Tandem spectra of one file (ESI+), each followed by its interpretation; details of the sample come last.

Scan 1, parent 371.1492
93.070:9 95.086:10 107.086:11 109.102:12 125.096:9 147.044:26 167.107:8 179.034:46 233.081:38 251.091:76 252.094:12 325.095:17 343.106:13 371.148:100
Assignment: Tentative composition C21H23O6+. Confidence 0.86. Elutes at 273 s.
Annotated peaks: 93.070 C7H9+; 95.086 C7H11+; 107.086 C8H11+; 109.102 C8H13+; 147.044 C9H7O2+; 167.107 C10H15O2+; 179.034 C9H7O4+; 233.081 C13H13O4+; 251.091 C13H15O5+; 371.148 precursor

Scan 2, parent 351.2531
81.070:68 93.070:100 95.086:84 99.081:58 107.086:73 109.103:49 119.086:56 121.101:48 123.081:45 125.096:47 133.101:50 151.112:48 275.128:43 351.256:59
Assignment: Likely formula C21H34O4 ([M+H]+, ion C21H35O4+). Confidence 0.76. Elutes at 279 s.
Annotated peaks: 81.070 C6H9+; 93.070 C7H9+; 95.086 C7H11+; 99.081 C6H11O+; 107.086 C8H11+; 119.086 C9H11+; 151.112 C10H15O+; 351.256 precursor

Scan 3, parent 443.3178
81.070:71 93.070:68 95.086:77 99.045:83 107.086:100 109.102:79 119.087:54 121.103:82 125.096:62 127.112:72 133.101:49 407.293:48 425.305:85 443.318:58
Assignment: C28H43O4+ fits the precursor and fragments; [M+H]+ of C28H42O4. Structure not assigned. Elutes at 283 s.
Annotated peaks: 81.070 C6H9+; 93.070 C7H9+; 95.086 C7H11+; 99.045 C5H7O2+; 107.086 C8H11+; 109.102 C8H13+; 127.112 C8H15O+; 407.293 C28H39O2+; 425.305 C28H41O3+; 443.318 precursor

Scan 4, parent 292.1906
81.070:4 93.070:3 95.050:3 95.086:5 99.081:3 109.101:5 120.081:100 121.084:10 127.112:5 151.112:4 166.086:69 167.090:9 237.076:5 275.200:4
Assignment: Level 3: C17H25NO3 | [M+H]+ | Phe-C8:0 or isomer | CCCCCCCC(=O)NC(Cc1ccccc1)C(=O)O. Elutes at 285 s.
Annotated peaks: 81.070 C6H9+; 93.070 C7H9+; 95.050 C6H7O+; 95.086 C7H11+; 109.101 C8H13+; 120.081 C8H10N+; 127.112 C8H15O+; 151.112 C10H15O+; 166.086 C9H12NO2+

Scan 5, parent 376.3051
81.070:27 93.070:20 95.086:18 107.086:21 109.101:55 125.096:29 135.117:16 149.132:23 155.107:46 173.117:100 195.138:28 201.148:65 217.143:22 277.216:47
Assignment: Likely formula C20H38O5 ([M+NH4]+, ion C20H42NO5+). Confidence 0.90. Elutes at 286 s.
Annotated peaks: 81.070 C6H9+; 93.070 C7H9+; 95.086 C7H11+; 107.086 C8H11+; 109.101 C8H13+; 135.117 C10H15+; 149.132 C11H17+; 155.107 C9H15O2+; 173.117 C9H17O3+; 195.138 C12H19O2+; 201.148 C11H21O3+; 217.143 C11H21O4+; 277.216 C18H29O2+

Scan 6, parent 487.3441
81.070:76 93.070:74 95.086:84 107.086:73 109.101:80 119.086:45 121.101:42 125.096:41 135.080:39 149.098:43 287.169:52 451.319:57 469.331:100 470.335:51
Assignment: Likely formula C30H46O5 ([M+H]+, ion C30H47O5+). Class: Prenol lipids. Confidence 0.81. Elutes at 292 s.
Annotated peaks: 81.070 C6H9+; 93.070 C7H9+; 95.086 C7H11+; 107.086 C8H11+; 109.101 C8H13+; 119.086 C9H11+; 451.319 C30H43O3+; 469.331 C30H45O4+

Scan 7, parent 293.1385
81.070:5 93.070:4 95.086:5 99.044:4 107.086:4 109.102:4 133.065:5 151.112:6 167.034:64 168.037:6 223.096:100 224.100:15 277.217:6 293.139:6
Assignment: Ion formula C16H21O5+; adduct and structure open. Confidence 0.98. Elutes at 292 s.
Annotated peaks: 81.070 C6H9+; 93.070 C7H9+; 95.086 C7H11+; 133.065 C9H9O+; 151.112 C10H15O+; 167.034 C8H7O4+; 223.096 C12H15O4+; 293.139 precursor

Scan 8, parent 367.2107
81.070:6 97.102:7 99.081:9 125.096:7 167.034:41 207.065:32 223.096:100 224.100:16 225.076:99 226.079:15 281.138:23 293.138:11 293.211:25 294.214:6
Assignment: Likely formula C20H30O6 ([M+H]+, ion C20H31O6+). Confidence 0.92. Elutes at 294 s.
Annotated peaks: 81.070 C6H9+; 97.102 C7H13+; 99.081 C6H11O+; 167.034 C8H7O4+; 207.065 C11H11O4+; 223.096 C12H15O4+; 225.076 C11H13O5+; 281.138 C15H21O5+; 293.138 C16H21O5+; 293.211 C18H29O3+

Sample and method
Listed for the study as a whole: Homo sapiens, environmental samples
MS platform: Orbitrap (Q-Exactive)
Study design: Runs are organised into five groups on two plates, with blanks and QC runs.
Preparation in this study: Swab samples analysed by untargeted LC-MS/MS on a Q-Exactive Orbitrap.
Material: swab
Accession: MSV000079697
